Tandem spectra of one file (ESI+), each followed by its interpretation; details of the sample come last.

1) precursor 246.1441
69.070:10[C5H9+] 86.096:54[C5H12N+] 87.055:40[C3H7N2O+] 98.024:9[C4H4NO2+] 110.024:7[C5H4NO2+] 124.039:8[C6H6NO2+] 132.065:5[C5H10NO3+] 132.102:21[C6H14NO2+] 141.102:53[C7H13N2O+] 143.118:41[C7H15N2O+] 155.118:9[C8H15N2O+ (C2H5NO3 lost)] 166.086:100[C9H12NO2+ (CH8N2O2 lost)] 169.097:8[C8H13N2O2+ (C2H7NO2 lost)] 183.113:11[C9H15N2O2+ (CH5NO2 lost)] 187.108:59[C8H15N2O3+ (C2H5NO lost)] 200.139:20[C9H18N3O2+ (CH2O2 lost)] 212.091:93 229.118:14[C10H17N2O4+ (NH3 lost)]
Annotation: Likely formula C10H19N3O4 ([M+H]+, ion C10H20N3O4+). Likely class: Carboxylic acids and derivatives. Elutes at 2.3 min.
Possible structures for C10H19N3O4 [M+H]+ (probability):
Asparaginyl-Isoleucine, CCC(C)C(NC(=O)C(N)CC(N)=O)C(=O)O, p=18%
Asn-Leu, CC(C)CC(NC(=O)C(N)CC(N)=O)C(=O)O, p=4%
other, p=78%

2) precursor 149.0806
57.034:100[C3H5O+ (C3H8O3 lost)] 59.049:12[C3H7O+ (C3H6O3 lost)] 75.044:95[C3H7O2+ (C3H6O2 lost)] 79.054:8 84.044:8 87.044:30[C4H7O2+ (C2H6O2 lost)] 93.070:15 97.008:30 103.054:22 107.049:10 119.070:7[C5H11O3+ (CH2O lost)] 120.024:11 121.028:7 121.065:9 130.008:15 131.001:7 131.070:20[C6H11O3+ (H2O lost)] 149.081:20[C6H13O4+ precursor]
Annotation: Composition C6H13O4+; not identified further. Elutes at 2.3 min.

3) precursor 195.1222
57.034:39[C3H5O+] 59.049:25[C3H7O+] 71.049:100[C4H7O+] 73.065:25[C4H9O+] 75.044:28[C3H7O2+] 85.065:7[C5H9O+] 87.044:9[C4H7O2+] 89.060:62[C4H9O2+] 103.075:23[C5H11O2+ (C3H8O3 lost)] 109.959:29 112.991:65 113.964:44 131.002:60 131.070:8[C6H11O3+ (C2H8O2 lost)] 131.974:11 149.012:24 153.949:11 195.121:7[C8H19O5+ precursor]
Annotation: Likely formula C8H18O5 ([M+H]+, ion C8H19O5+). Elutes at 2.4 min.
Possible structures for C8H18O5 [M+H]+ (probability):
3-(2,3-dimethoxypropoxy)propane-1,2-diol, COCC(COCC(O)CO)OC, p=14%
3-(3-hydroxy-2-methoxypropoxy)-2-methoxypropan-1-ol, COC(CO)COCC(CO)OC, p=5%
1-(2-hydroxy-3-methoxypropoxy)-3-methoxypropan-2-ol, COCC(O)COCC(O)COC, p=4%
2-(1-hydroxy-3-methoxypropan-2-yl)oxy-3-methoxypropan-1-ol, COCC(CO)OC(CO)COC, p=3%
3-(1,3-dimethoxypropan-2-yloxy)propane-1,2-diol, COCC(COC)OCC(O)CO, p=3%
other, p=71%

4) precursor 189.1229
86.096:95[C5H12N+] 132.102:100[C6H14NO2+ (C2H3NO lost)] 143.118:63[C7H15N2O+ (CH2O2 lost)] 164.984:6 189.123:5[C8H17N2O3+ precursor]
Annotation: Likely formula C8H16N2O3 ([M+H]+, ion C8H17N2O3+). Likely class: Carboxylic acids and derivatives. Elutes at 2.4 min.
Possible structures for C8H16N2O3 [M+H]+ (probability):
Gly-Ile, CCC(C)C(NC(=O)CN)C(=O)O, p=15%
Gly-Leu, CC(C)CC(NC(=O)CN)C(=O)O, p=12%
other, p=73%

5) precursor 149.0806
57.034:100[C3H5O+ (C3H8O3 lost)] 59.049:8[C3H7O+ (C3H6O3 lost)] 75.044:84[C3H7O2+ (C3H6O2 lost)] 84.015:7 84.044:8 87.044:32[C4H7O2+ (C2H6O2 lost)] 88.076:6 97.008:30 101.060:8[C5H9O2+ (CH4O2 lost)] 105.963:7 107.960:8 119.070:8[C5H11O3+ (CH2O lost)] 120.024:11 121.029:12 130.008:16 131.002:6 131.070:16[C6H11O3+ (H2O lost)] 149.081:19[C6H13O4+ precursor]
Annotation: Composition C6H13O4+; not identified further. Elutes at 2.5 min.

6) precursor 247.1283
69.070:5[C5H9+] 86.096:88[C5H12N+] 88.039:53[C3H6NO2+] 110.024:7[C5H4NO2+] 132.102:100[C6H14NO2+] 141.102:29[C7H13N2O+] 149.012:5 155.118:4[C8H15N2O+ (C2H4O4 lost)] 156.102:5[C8H14NO2+ (C2H5NO3 lost)] 166.086:43[C9H12NO2+ (CH7NO3 lost)] 173.012:7 183.113:13[C9H15N2O2+ (CH2O2 + H2O lost)] 184.097:7[C9H14NO3+ (CH5NO2 lost)] 187.108:25[C8H15N2O3+ (C2H4O2 lost)] 191.023:4 201.123:62[C9H17N2O3+ (CH2O2 lost)] 212.092:24[C10H14NO4+ (H2O + NH3 lost)]
Annotation: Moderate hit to aspartylleucine, CC(C)CC(NC(=O)C(N)CC(=O)O)C(=O)O; C10H18N2O5 as [M+H]+. The formula is firmer than the structure. Elutes at 2.5 min.

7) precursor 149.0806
56.965:8 57.034:100[C3H5O+ (C3H8O3 lost)] 59.049:13[C3H7O+ (C3H6O3 lost)] 75.044:78[C3H7O2+ (C3H6O2 lost)] 84.015:15 84.044:10 87.044:30[C4H7O2+ (C2H6O2 lost)] 88.075:12 93.020:9 97.008:28 101.060:8[C5H9O2+ (CH4O2 lost)] 107.960:11 119.070:8[C5H11O3+ (CH2O lost)] 120.024:14 121.028:11 130.008:21 131.070:16[C6H11O3+ (H2O lost)] 149.081:16[C6H13O4+ precursor]
Annotation: Composition C6H13O4+; not identified further. Elutes at 2.6 min.

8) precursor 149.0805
57.034:100[C3H5O+ (C3H8O3 lost)] 59.049:13[C3H7O+ (C3H6O3 lost)] 75.044:89[C3H7O2+ (C3H6O2 lost)] 84.015:15 84.044:11 87.044:30[C4H7O2+ (C2H6O2 lost)] 88.076:11 93.020:19 93.070:13 97.007:26 101.060:10[C5H9O2+ (CH4O2 lost)] 105.963:10 107.960:15 120.024:12 121.028:11 130.008:16 131.070:15[C6H11O3+ (H2O lost)] 149.081:14[C6H13O4+ precursor]
Annotation: Composition C6H13O4+; not identified further. Elutes at 2.7 min.

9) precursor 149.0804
57.034:100[C3H5O+ (C3H8O3 lost)] 59.049:11[C3H7O+ (C3H6O3 lost)] 75.044:84[C3H7O2+ (C3H6O2 lost)] 84.015:26 87.044:29[C4H7O2+ (C2H6O2 lost)] 88.076:13 93.020:16 93.070:8 97.008:26 101.059:9[C5H9O2+ (CH4O2 lost)] 107.960:15 119.070:10[C5H11O3+ (CH2O lost)] 120.023:15 121.028:13 121.101:8 130.008:20 131.070:19[C6H11O3+ (H2O lost)] 149.081:19[C6H13O4+ precursor]
Annotation: Composition C6H13O4+; not identified further. Elutes at 2.9 min.

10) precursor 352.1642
120.081:100[C8H10N+ phenylalanine immonium] 175.087:6[C10H11N2O+] 188.070:64[C11H10NO2+ (*C(Cc1c[nH]c2ccccc12)C(=O)O)] 205.097:26[C11H13N2O2+ (*NC(Cc1c[nH]c2ccccc12)C(=O)O)]
Annotation: [M+H]+ of H-phe-trp-oh (C20H21N3O3); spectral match. c1cccc2c(CC(NC(=O)C(N)Cc3ccccc3)C(=O)O)c[nH]c12. Elutes at 3.5 min.

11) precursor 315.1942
105.070:14[C8H9+] 107.085:59[C8H11+] 109.065:11[C7H9O+] 121.101:70[C9H13+] 131.085:11[C10H11+] 133.101:12[C10H13+] 145.101:30[C11H13+] 147.117:12[C11H15+] 195.117:18[C15H15+] 197.132:10[C15H17+] 209.133:32[C16H17+] 211.148:10[C16H19+] 223.148:9[C17H19+ (C3H8O3 lost)] 251.179:92[C19H23+ (CH2O2 + H2O lost)] 253.195:10[C19H25+ (CH2O3 lost)] 269.190:25[C19H25O+ (CH2O2 lost)] 297.185:49[C20H25O2+ (H2O lost)] 315.196:100[C20H27O3+ precursor]
Annotation: Composition C20H27O3+; not identified further. Elutes at 3.7 min.

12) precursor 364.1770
71.086:10[C5H11+] 99.080:13[C6H11O+] 113.060:10[C6H9O2+] 125.060:6[C7H9O2+] 126.022:27[C2H8NO3S+] 137.096:6[C9H13O+] 155.106:6[C9H15O2+] 161.132:7[C12H17+] 175.148:10[C13H19+] 177.127:8[C12H17O+] 179.143:9[C12H19O+] 193.159:75[C13H21O+] 220.063:27[C8H14NO4S+] 221.153:100[C14H21O2+] 232.063:16[C9H14NO4S+] 239.164:15[C14H23O3+] 248.095:11[C10H18NO4S+] 346.168:6[C16H28NO5S+ (H2O lost)]
Annotation: Likely formula C16H29NO6S ([M+H]+, ion C16H30NO6S+). Likely class: Fatty Acyls. Elutes at 3.7 min.
Possible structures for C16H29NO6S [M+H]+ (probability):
CCCCCC(=O)CCC(=O)CCCCC(=O)NCCS(=O)(=O)O (in silico), p=15%
CCCCCC(=O)CCCC(=O)CCCC(=O)NCCS(=O)(=O)O (in silico), p=3%
other, p=82%

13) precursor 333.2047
81.070:24[C6H9+] 105.070:30[C8H9+] 107.086:31[C8H11+] 109.101:26[C8H13+] 121.101:35[C9H13+] 123.117:39[C9H15+] 137.096:32[C9H13O+] 169.101:36[C13H13+] 171.117:74[C13H15+] 183.117:29[C14H15+] 195.117:26 209.133:37 211.148:100[C16H19+] 241.195:26[C18H25+ (C2H4O4 lost)] 251.179:82[C19H23+ (CH6O4 lost)] 269.189:88[C19H25O+ (CH2O2 + H2O lost)] 275.164:31[C17H23O3+ (C3H6O lost)] 315.194:38
Annotation: Composition C20H29O4+; not identified further. Elutes at 3.9 min.

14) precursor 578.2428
93.070:5[C7H9+] 107.086:5[C8H11+] 126.022:100[C2H8NO3S+] 133.101:10[C10H13+] 145.101:5[C11H13+] 159.117:33[C12H15+] 161.133:8[C12H17+] 197.133:5[C15H17+] 199.148:13[C15H19+] 208.064:15[C7H14NO4S+] 209.132:31[C16H17+] 213.163:10[C16H21+] 227.143:40[C16H19O+] 227.179:5[C17H23+] 319.242:36[C24H31+] 337.252:32[C24H33O+] 462.267:9 536.235:5[C24H42NO8S2+ (C2H2O lost)]
Annotation: Composition C26H44NO9S2+; not identified further. Likely class: Steroids and steroid derivatives. Elutes at 3.9 min.

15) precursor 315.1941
93.070:11[C7H9+] 105.070:19[C8H9+] 107.085:56[C8H11+] 121.101:75[C9H13+] 133.101:9[C10H13+] 145.101:18[C11H13+] 147.116:8[C11H15+] 163.112:8[C11H15O+] 171.117:9[C13H15+] 195.117:27[C15H15+] 197.133:8 209.133:28[C16H17+] 211.148:10[C16H19+] 223.148:11 251.179:99[C19H23+ (CH2O2 + H2O lost)] 269.189:25[C19H25O+ (CH2O2 lost)] 297.184:52[C20H25O2+ (H2O lost)] 315.196:100[C20H27O3+ precursor]
Annotation: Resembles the [M+H-H2O]+ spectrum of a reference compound (C=C1CCC2C(C)(C(=O)O)CCCC2(C)C1CCC(=CCO)CO, m/z 319.2268); the precursor differs by -H4. Ion formula C20H27O3+. The formula is firmer than the structure. Elutes at 4.0 min.

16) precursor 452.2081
122.027:52[C3H8NO2S+] 267.174:21[C19H23O+] 285.184:4[C19H25O2+] 288.104:7[C16H18NO2S+] 312.195:5[C20H26NO2+] 370.183:9[C22H28NO2S+ (CH6O4 lost)] 416.188:100[C23H30NO4S+ (2 H2O lost)]
Annotation: Likely formula C23H33NO6S ([M+H]+, ion C23H34NO6S+). Elutes at 4.0 min.

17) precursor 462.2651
126.022:100[C2H8NO3S+] 133.101:11[C10H13+] 147.116:18[C11H15+] 159.117:28[C12H15+] 161.132:30[C12H17+] 173.132:13[C13H17+] 175.148:13[C13H19+] 185.133:22[C14H17+] 199.148:31[C15H19+] 208.064:29[C7H14NO4S+] 209.132:17[C16H17+] 213.164:17[C16H21+] 223.148:10[C17H19+] 227.143:15[C16H19O+] 227.179:12[C17H23+] 319.241:36[C24H31+] 337.252:40[C24H33O+] 462.267:28[C26H40NO4S+ precursor]
Annotation: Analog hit: Taurodeoxycholic acid | CC(CCC(=O)NCCS(=O)(=O)O)C1CCC2C3CCC4CC(O)CCC4(C)C3CC(O)C12C | [M+H-2H2O]+ | delta -2.0157 | -H2. That gives C26H40NO4S+. The link is tentative. Elutes at 4.0 min.

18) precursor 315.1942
95.085:11[C7H11+] 107.085:21[C8H11+] 109.101:11[C8H13+] 121.101:28[C9H13+] 131.085:20[C10H11+] 133.102:10[C10H13+] 147.081:13[C10H11O+] 147.117:12[C11H15+] 187.111:12[C13H15O+] 195.117:18[C15H15+] 209.133:13[C16H17+] 223.148:10[C17H19+ (C3H8O3 lost)] 241.195:12[C18H25+ (C2H2O3 lost)] 251.179:61[C19H23+ (CH2O2 + H2O lost)] 253.194:14[C19H25+ (CH2O3 lost)] 269.190:81[C19H25O+ (CH2O2 lost)] 297.185:32[C20H25O2+ (H2O lost)] 315.195:100[C20H27O3+ precursor]
Annotation: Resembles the [M+H-H2O]+ spectrum of 7-hydroxy-1,4a-dimethyl-9-oxo-7-propan-2-yl-2,3,4,4b,5,6,10,10a-octahydrophenanthrene-1-carboxylic acid (CC(C)C1(O)C=C2C(=O)CC3C(C)(C(=O)O)CCCC3(C)C2CC1, m/z 317.2111); the precursor differs by -H2. That gives C20H27O3+. The scaffold is a hypothesis. Elutes at 4.1 min.

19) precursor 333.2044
87.026:19 107.085:26[C8H11+] 121.101:19[C9H13+] 131.085:37[C10H11+] 157.101:26[C12H13+] 173.071:35 195.117:24 199.148:23[C15H19+] 201.065:19 209.132:19 211.148:17[C16H19+] 213.066:23 251.179:100[C19H23+ (CH6O4 lost)] 269.190:42[C19H25O+ (CH2O2 + H2O lost)] 283.107:19 297.184:41[C20H25O2+ (2 H2O lost)] 315.195:72[C20H27O3+ (H2O lost)] 333.207:21[C20H29O4+ precursor]
Annotation: Composition C20H29O4+; not identified further. Elutes at 4.1 min.

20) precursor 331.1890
93.070:12[C7H9+] 95.085:13[C7H11+] 107.085:28[C8H11+] 119.086:13[C9H11+] 126.022:15 133.101:12[C10H13+] 135.080:15[C9H11O+] 145.101:73[C11H13+] 147.080:100[C10H11O+] 159.117:11[C12H15+] 161.096:16[C11H13O+] 187.112:12[C13H15O+] 211.112:11[C15H15O+] 239.179:11[C18H23+ (C2H4O4 lost)] 249.163:18[C19H21+ (CH6O4 lost)] 267.174:63[C19H23O+ (CH2O2 + H2O lost)] 285.184:23[C19H25O2+ (CH2O2 lost)] 313.179:26[C20H25O3+ (H2O lost)]
Annotation: Composition C20H27O4+; not identified further. Elutes at 4.2 min.

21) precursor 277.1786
81.070:6[C6H9+] 97.065:12[C6H9O+] 107.085:6[C8H11+] 109.065:22[C7H9O+] 121.101:28[C9H13+] 123.080:56[C8H11O+] 131.086:13[C10H11+] 135.117:6[C10H15+] 139.112:11[C9H15O+] 149.096:9[C10H13O+] 167.107:13[C10H15O2+] 173.133:10[C13H17+] 193.076:16 213.163:42[C16H21+ (CH2O2 + H2O lost)] 231.174:100[C16H23O+ (CH2O2 lost)] 235.169:22[C15H23O2+ (C2H2O lost)] 259.170:6[C17H23O2+ (H2O lost)] 277.180:94[C17H25O3+ precursor]
Annotation: Likely formula C17H24O3 ([M+H]+, ion C17H25O3+). Elutes at 4.2 min.
Possible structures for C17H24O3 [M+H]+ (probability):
13-Keto-8(14)-Podocarpen-18-oic acid, CC1(C(=O)O)CCCC2(C)C3CCC(=O)C=C3CCC12, p=35%
CC1(C(=O)O)CCC2C(CCC3=CC(=O)CCC32C)C1, p=4%
CC(C)=C1CC(C)(C(=O)O)C23CCCC12CC(=O)CC3, p=3%
other, p=58%

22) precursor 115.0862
56.050:3[C3H6N+ (C2H5NO lost)] 58.065:21[C3H8N+ (C2H3NO lost)] 87.092:14[C4H11N2+ (CO lost)] 115.086:100[C5H11N2O+ precursor]
Annotation: Composition C5H11N2O+; not identified further. Possibly formed in the source. Elutes at 4.2 min.

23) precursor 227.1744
86.096:100[C5H12N+] 113.964:6 114.091:14[C6H12NO+] 154.159:13[C10H20N+ (C2H3NO2 lost)] 163.940:7 181.951:6 182.154:42[C11H20NO+ (CH3NO lost)] 199.181:16[C11H23N2O+ (CO lost)] 227.175:57[C12H23N2O2+ precursor]
Annotation: Likely formula C12H22N2O2 ([M+H]+, ion C12H23N2O2+). Elutes at 4.3 min.
Possible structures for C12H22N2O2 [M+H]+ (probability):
Cyclo(L-leucyl-leucyl), CC(C)CC1NC(=O)C(CC(C)C)NC1=O, p=51%
Cyclo-(Leu-Ile), CCC(C)C1N=C(O)C(CC(C)C)N=C1O, p=4%
other, p=45%

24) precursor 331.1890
107.085:35[C8H11+] 121.065:54[C8H9O+] 123.080:23[C8H11O+] 131.086:15[C10H11+] 145.101:25[C11H13+] 147.080:35[C10H11O+] 149.096:13[C10H13O+] 161.096:66[C11H13O+] 179.143:14[C12H19O+] 183.116:21[C14H15+] 201.127:33[C14H17O+] 209.132:45[C16H17+] 227.143:38[C16H19O+] 239.180:44[C18H23+ (C2H4O4 lost)] 249.163:38[C19H21+ (CH6O4 lost)] 267.175:100[C19H23O+ (CH2O2 + H2O lost)] 285.184:65[C19H25O2+ (CH2O2 lost)] 313.179:31[C20H25O3+ (H2O lost)]
Annotation: Composition C20H27O4+; not identified further. Elutes at 4.3 min.

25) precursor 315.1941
109.101:2[C8H13+] 121.101:5[C9H13+] 133.101:2[C10H13+] 145.101:2[C11H13+] 147.080:6[C10H11O+] 147.117:4[C11H15+] 149.096:6[C10H13O+] 159.116:2[C12H15+] 161.096:11[C11H13O+] 163.112:2[C11H15O+] 187.112:2[C13H15O+] 195.117:3[C15H15+] 209.133:3[C16H17+] 251.179:7[C19H23+ (CH2O2 + H2O lost)] 268.177:4 269.190:19[C19H25O+ (CH2O2 lost)] 297.184:5[C20H25O2+ (H2O lost)] 315.195:100[C20H27O3+ precursor]
Annotation: Level 3: related to the [M+H-H2O]+ ion of 7-hydroxy-1,4a-dimethyl-9-oxo-7-propan-2-yl-2,3,4,4b,5,6,10,10a-octahydrophenanthrene-1-carboxylic acid, CC(C)C1(O)C=C2C(=O)CC3C(C)(C(=O)O)CCCC3(C)C2CC1, with -H2 (-2.0157 Da). Ion formula C20H27O3+. The scaffold is a hypothesis. Elutes at 4.4 min.

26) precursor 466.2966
81.070:8[C6H9+] 95.086:11[C7H11+] 109.101:9[C8H13+] 121.101:14[C9H13+] 126.022:100[C2H8NO3S+] 135.117:23[C10H15+] 149.132:17[C11H17+] 159.117:7[C12H15+] 163.148:11[C12H19+] 177.127:14[C12H17O+] 189.163:8[C14H21+] 191.143:9[C13H19O+] 203.179:8[C15H23+] 208.064:20[C7H14NO4S+ (*C(C)CCC(=O)NCCS(=O)(=O)O)] 302.142:7[C14H24NO4S+] 323.273:27[C24H35+] 341.283:28[C24H37O+] 466.297:28[C26H44NO4S+ precursor]
Annotation: Level 2: Taurolithocholic acid | C26H45NO5S | [M+H-H2O]+ | CC(CCC(=O)NCCS(=O)(=O)O)C1CCC2C3CCC4CC(O)CCC4(C)C3CCC12C. Elutes at 4.4 min.

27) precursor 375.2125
339.193:18 357.203:100[C20H30NaO4+ (H2O lost)] 375.213:74[C20H32NaO5+ precursor]
Annotation: Likely formula C20H32O5 ([M+Na]+, ion C20H32NaO5+). Elutes at 4.4 min.
Possible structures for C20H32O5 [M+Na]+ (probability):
Prostaglandin E2, CCCCCC(O)C=CC1C(O)CC(=O)C1CC=CCCCC(=O)O, p=14%
PGI2, CCCCCC(O)C=CC1C(O)CC2OC(=CCCCC(=O)O)CC21, p=11%
CC1=CC(=O)CC(C)(O)C2C(O)CC(C)(O)C2C(=O)C(C(C)C)CC1, p=5%
other, p=70%

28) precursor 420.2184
109.101:16[C8H13+] 121.101:31[C9H13+] 122.027:15[C3H8NO2S+] 131.086:24[C10H11+] 132.011:43[C4H6NO2S+] 145.101:26[C11H13+] 147.117:23[C11H15+] 160.043:17[C6H10NO2S+] 165.073:21[C10H13S+] 171.117:60[C13H15+] 171.138:14[C10H19O2+] 253.195:61[C19H25+] 255.210:16[C19H27+] 287.182:23[C19H27S+] 299.200:100[C20H27O2+] 331.173:39[C20H27O2S+ (C3H7NO2 lost)] 333.187:21[C20H29O2S+ (C3H5NO2 lost)] 420.221:20[C23H34NO4S+ precursor]
Annotation: Tentative composition C23H34NO4S+. Elutes at 4.4 min.

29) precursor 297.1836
95.085:5[C7H11+] 131.085:5[C10H11+] 145.101:29[C11H13+] 157.101:31[C12H13+] 169.101:4[C13H13+] 171.117:5[C13H15+] 181.101:6[C14H13+] 183.116:4[C14H15+] 185.132:5[C14H17+] 195.117:14[C15H15+] 201.072:7 209.133:7[C16H17+ (C4H8O2 lost)] 211.148:19[C16H19+ (C4H6O2 lost)] 215.010:4 237.164:3[C18H21+ (C2H4O2 lost)] 251.179:76[C19H23+ (CH2O2 lost)] 282.161:28[C19H22O2+•] 297.185:100[C20H25O2+ precursor]
Annotation: Composition C20H25O2+; not identified further. Elutes at 4.5 min.

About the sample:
Sample origin: Nasua nasua
Acquired on: Q Exactive
Material: feces
Method: LC-MS/MS, Q Exactive, DDA
Extract: 50% methanol
Data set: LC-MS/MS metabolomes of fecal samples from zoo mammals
Tags: Feces
